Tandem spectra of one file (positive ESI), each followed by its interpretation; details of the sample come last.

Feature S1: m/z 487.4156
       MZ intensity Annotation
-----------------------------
  55.0551        19   C4H7+
  67.0551        27   C5H7+
  69.0706        30   C5H9+
  79.0549        21   C6H7+
  81.0706        59   C6H9+
  83.0862        16  C6H11+
  91.0547        14   C7H7+
  93.0704        36   C7H9+
  95.0861       100  C7H11+
  99.0809        16 C6H11O+
 105.0704        20   C8H9+
 107.0859        53  C8H11+
 109.1015        45  C8H13+
 113.0965        11 C7H13O+
 119.0858        24  C9H11+
 121.1014        42  C9H13+
 123.1170        33  C9H15+
 133.1012        26 C10H13+
 135.1168        25 C10H15+
 147.1169        14 C11H15+
 149.1327        14 C11H17+
 205.0084        16
Call: Ion formula C32H55O3+; adduct and structure open. Confidence 0.96. Energy setting: 27.5.

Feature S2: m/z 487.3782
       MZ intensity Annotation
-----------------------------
  55.0551        17   C4H7+
  67.0550        28   C5H7+
  69.0706        32   C5H9+
  79.0549        27   C6H7+
  81.0706        59   C6H9+
  83.0862        16  C6H11+
  91.0548        22   C7H7+
  93.0704        46   C7H9+
  95.0861       100  C7H11+
 105.0703        30   C8H9+
 107.0859        66  C8H11+
 109.1016        55  C8H13+
 119.0859        38  C9H11+
 121.1014        61  C9H13+
 123.1171        22  C9H15+
 133.1012        28 C10H13+
 135.1170        25 C10H15+
 145.1016        11 C11H13+
 147.1169        19 C11H15+
 149.1323        14 C11H17+
 251.2007        12
 263.2001        12
Call: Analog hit: Dipterocarpol | CC(C)=CCCC(C)(O)C1CCC2(C)C1CCC1C3(C)CCC(=O)C(C)(C)C3CCC12C | [M+H]+ | delta +43.9898 | +CO2. Ion C31H51O4+, neutral C31H50O4. Likely change: a carboxyl group added. The scaffold is a hypothesis. Energy setting: 27.5.

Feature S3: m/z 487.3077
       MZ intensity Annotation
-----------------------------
  55.0551        25   C4H7+
  67.0550        65   C5H7+
  79.0549       100   C6H7+
  81.0705        57   C6H9+
  83.0498        18  C5H7O+
  91.0548        80   C7H7+
  93.0704        74   C7H9+
  95.0497        28  C6H7O+
  95.0860        35  C7H11+
 105.0702        55   C8H9+
 107.0859        26  C8H11+
 117.0701        13   C9H9+
 119.0858        33  C9H11+
 129.0700        23  C10H9+
 133.1012        14 C10H13+
 145.1012        14 C11H13+
 147.1168        43 C11H15+
 161.1325        22 C12H17+
 171.1168        40 C13H15+
 189.1274        16 C13H17O+
 207.1379        42 C13H19O2+
 487.3047        41 C29H43O6+ precursor
Call: Ion formula C29H43O6+; adduct and structure open. Confidence 0.95. Energy setting: 27.5.

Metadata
Species named by the depositors: Schisandra chinensis
MS platform: Q Exactive
Data set: Reference metabolome of Schisandra chinensis, several tissues, redundant spectra removed
